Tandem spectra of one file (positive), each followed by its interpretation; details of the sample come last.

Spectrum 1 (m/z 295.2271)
above 50% of base peak | 81.0707 [C6H9+], 277.2165 [C18H29O2+ loss of H2O], 67.0551 [C5H7+], 93.0706 [C7H9+], 55.0552 [C4H7+], 95.0862 [C7H11+], 295.2282 [C18H31O3+ (precursor)], 79.0550 [C6H7+], 91.0548 [C7H7+]
10-50% | 111.0809 [C7H11O+], 55.0188 [C3H3O+], 105.0704 [C8H9+], 69.0708 [C5H9+], 83.0862 [C6H11+], 133.1016 [C10H13+], 107.0860 [C8H11+], 121.1015 [C9H13+], 95.0498 [C6H7O+], 119.0861 [C9H11+], 135.1171 [C10H15+], 83.0500 [C5H7O+], 109.1018 [C8H13+]
-> Composition C18H31O3+; not identified further. Confidence 1.00. CE 27.5.

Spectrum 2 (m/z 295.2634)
above 50% of base peak | 69.0707 [C5H9+]
10-50% | 111.1173 [C8H15+], 139.1118 [C9H15O+], 81.0706 [C6H9+], 295.2632 [C19H35O2+ (precursor)], 95.0861 [C7H11+], 55.0551 [C4H7+]
below 10% | 93.0705 [C7H9+], 109.1016 [C8H13+], 153.1275 [C10H17O+], 83.0862 [C6H11+], 67.0550 [C5H7+], 135.1169 [C10H15+], 107.0861 [C8H11+], 123.1171 [C9H15+], 121.1015 [C9H13+], 97.0653 [C6H9O+], 129.1276, 57.0708, 79.0549, 157.1229, 277.2523
-> Composition C19H35O2+; not identified further. Confidence 1.00. CE 27.5.

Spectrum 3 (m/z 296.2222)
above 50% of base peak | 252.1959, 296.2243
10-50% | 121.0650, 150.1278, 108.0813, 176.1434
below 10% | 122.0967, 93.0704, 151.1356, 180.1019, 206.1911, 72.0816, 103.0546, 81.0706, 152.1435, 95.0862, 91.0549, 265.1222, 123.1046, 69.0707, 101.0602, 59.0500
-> Not annotated. CE 27.5.

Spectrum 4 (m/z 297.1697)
above 50% of base peak | 153.0183 [C7H5O4+]
10-50% | 81.0342 [C5H5O+], 69.0343 [C4H5O+], 93.0705 [C7H9+], 85.0291 [C4H5O2+], 135.1169 [C10H15+], 81.0706 [C6H9+], 107.0860 [C8H11+], 67.0551 [C5H7+], 105.0703 [C8H9+], 109.0289 [C6H5O2+], 79.0549 [C6H7+], 123.1171 [C9H15+], 97.0288 [C5H5O2+], 297.1697 [C16H25O5+ (precursor)], 127.0390 [C6H7O3+], 91.0547 [C7H7+], 133.1015 [C10H13+]
below 10% | 111.0446 [C6H7O2+], 279.1595 [C16H23O4+ loss of H2O], 261.1483 [C16H21O3+ loss of 2 H2O], 119.0861 [C9H11+]
-> Composition C16H25O5+; not identified further. Confidence 0.99. CE 27.5.

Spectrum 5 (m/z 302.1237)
above 50% of base peak | 70.0660 [C4H8N+], 112.0761 [C6H10NO+]
10-50% | 140.0708 [C7H10NO2+]
below 10% | 158.0814 [C7H12NO3+], 72.0817 [C4H10N+], 143.1182, 86.0971, 212.0929, 130.0657, 284.1140, 159.1010
-> Composition C13H20NO7+; not identified further. Confidence 1.00. CE 27.5.

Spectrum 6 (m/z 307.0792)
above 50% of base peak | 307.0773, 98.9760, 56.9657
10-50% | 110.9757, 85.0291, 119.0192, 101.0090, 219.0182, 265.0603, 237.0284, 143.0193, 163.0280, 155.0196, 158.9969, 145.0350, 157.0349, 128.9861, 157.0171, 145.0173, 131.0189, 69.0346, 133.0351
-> No confident match or formula. CE 27.5.

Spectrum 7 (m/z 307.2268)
above 50% of base peak | 275.2009 [C18H27O2+ loss of CH4O], 81.0706 [C6H9+], 67.0551 [C5H7+], 93.0705 [C7H9+], 105.0704 [C8H9+], 95.0497 [C6H7O+], 95.0861 [C7H11+]
10-50% | 79.0550 [C6H7+], 91.0548 [C7H7+], 119.0859 [C9H11+], 307.2278 [C19H31O3+ (precursor)], 69.0708 [C5H9+], 55.0551 [C4H7+], 133.1014 [C10H13+], 107.0859 [C8H11+], 109.1016 [C8H13+], 147.1169 [C11H15+], 123.0808 [C8H11O+], 121.1016 [C9H13+], 131.0857 [C10H11+], 109.0652 [C7H9O+], 145.1015 [C11H13+]
-> Composition C19H31O3+; not identified further. Confidence 1.00. CE 27.5.
Candidates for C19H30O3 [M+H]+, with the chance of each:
- CCC=CCC1C(=O)C=CC1CCCCCCCC(=O)OC: 10%
- something else: 90%

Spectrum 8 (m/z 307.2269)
above 50% of base peak | 97.0654 [C6H9O+], 275.2008 [C18H27O2+ loss of CH4O], 81.0706 [C6H9+], 105.0704 [C8H9+], 67.0551 [C5H7+], 79.0550 [C6H7+], 93.0706 [C7H9+], 55.0188 [C3H3O+], 91.0548 [C7H7+], 69.0707 [C5H9+]
10-50% | 95.0861 [C7H11+], 133.1012 [C10H13+], 81.0342 [C5H5O+], 107.0497 [C7H7O+], 119.0859 [C9H11+], 55.0552 [C4H7+], 107.0860 [C8H11+], 131.0857 [C10H11+], 149.0964 [C10H13O+], 95.0498 [C6H7O+], 159.1172 [C12H15+], 53.0395 [C4H5+]
-> Composition C19H31O3+; not identified further. Confidence 1.00. CE 27.5.
Candidates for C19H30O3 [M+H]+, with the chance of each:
- CCC=CCC1C(=O)C=CC1CCCCCCCC(=O)OC: 10%
- something else: 90%

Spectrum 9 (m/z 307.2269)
above 50% of base peak | 275.2009 [C18H27O2+ loss of CH4O], 81.0706 [C6H9+], 67.0551 [C5H7+], 119.0859 [C9H11+], 91.0548 [C7H7+], 105.0704 [C8H9+], 93.0706 [C7H9+]
10-50% | 95.0861 [C7H11+], 79.0550 [C6H7+], 133.1013 [C10H13+], 307.2284 [C19H31O3+ (precursor)], 95.0497 [C6H7O+], 109.1016 [C8H13+], 107.0860 [C8H11+], 55.0551 [C4H7+], 69.0707 [C5H9+], 131.0856 [C10H11+], 147.1167 [C11H15+], 145.1014 [C11H13+], 121.1015 [C9H13+], 123.0807 [C8H11O+], 117.0702 [C9H9+]
-> Composition C19H31O3+; not identified further. Confidence 1.00. CE 27.5.
Candidates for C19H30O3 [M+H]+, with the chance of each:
- CCC=CCC1C(=O)C=CC1CCCCCCCC(=O)OC: 10%
- something else: 90%

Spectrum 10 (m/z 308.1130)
above 50% of base peak | 146.0602 [C9H8NO+]
10-50% | 76.0223, 136.0758 [C8H10NO+]
below 10% | 84.0451 [C4H6NO+], 162.0221, 179.0485 [C13H7O+], 244.0971 [C14H14NO3+ loss of CH2O2 + H2O], 202.0866 [C12H12NO2+], 147.0441 [C9H7O2+], 165.0550, 58.9959, 119.0495, 116.0167, 91.0548, 262.1080, 123.0443, 81.0342, 182.0815, 99.0446, 130.0500, 233.0597, 248.0920
-> C15H18NO6+; most likely C15H17NO6 as [M+H]+. No structure assigned. Confidence 0.96. CE 27.5.
Candidates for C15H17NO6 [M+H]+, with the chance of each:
- 6-(quinolin-8-yloxymethyl)oxane-2,3,4,5-tetrol, OC1OC(COc2cccc3cccnc23)C(O)C(O)C1O: 8%
- beta-glucosyl-8-hydroxyquinoline, OCC1OC(Oc2cccc3cccnc23)C(O)C(O)C1O: 4%
- something else: 88%

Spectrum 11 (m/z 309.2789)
above 50% of base peak | 81.0706 [C6H9+], 69.0707 [C5H9+], 95.0861 [C7H11+]
10-50% | 123.1172 [C9H15+], 109.1016 [C8H13+], 107.0860 [C8H11+], 93.0705 [C7H9+], 55.0552 [C4H7+], 83.0863 [C6H11+], 67.0551 [C5H7+], 111.0809 [C7H11O+], 309.2791 [C20H37O2+ (precursor)], 147.0442, 149.1327 [C11H17+], 121.1015 [C9H13+], 57.0708 [C4H9+], 137.1328 [C10H17+], 135.1171 [C10H15+], 79.0550 [C6H7+], 291.2679 [C20H35O+ loss of H2O], 85.0655 [C5H9O+], 105.0702 [C8H9+]
-> Composition C20H37O2+; not identified further. Confidence 1.00. CE 27.5.

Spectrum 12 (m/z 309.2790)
above 50% of base peak | 69.0707 [C5H9+], 81.0706 [C6H9+], 95.0861 [C7H11+]
10-50% | 109.1016 [C8H13+], 123.1172 [C9H15+], 107.0861 [C8H11+], 93.0706 [C7H9+], 83.0863 [C6H11+], 55.0551 [C4H7+], 67.0551 [C5H7+], 111.0809 [C7H11O+], 309.2794 [C20H37O2+ (precursor)], 147.0443, 121.1016 [C9H13+], 149.1327 [C11H17+], 57.0708 [C4H9+], 79.0549 [C6H7+], 137.1327 [C10H17+], 135.1171 [C10H15+], 105.0704 [C8H9+], 85.0654 [C5H9O+], 291.2678 [C20H35O+ loss of H2O]
-> Composition C20H37O2+; not identified further. Confidence 1.00. CE 27.5.

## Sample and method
Organism listed for the study: Toxicodendron succedaneum
Mass spectrometer: Q Exactive
Study: Reference metabolome of Toxicodendron succedaneum, several tissues, redundant spectra removed
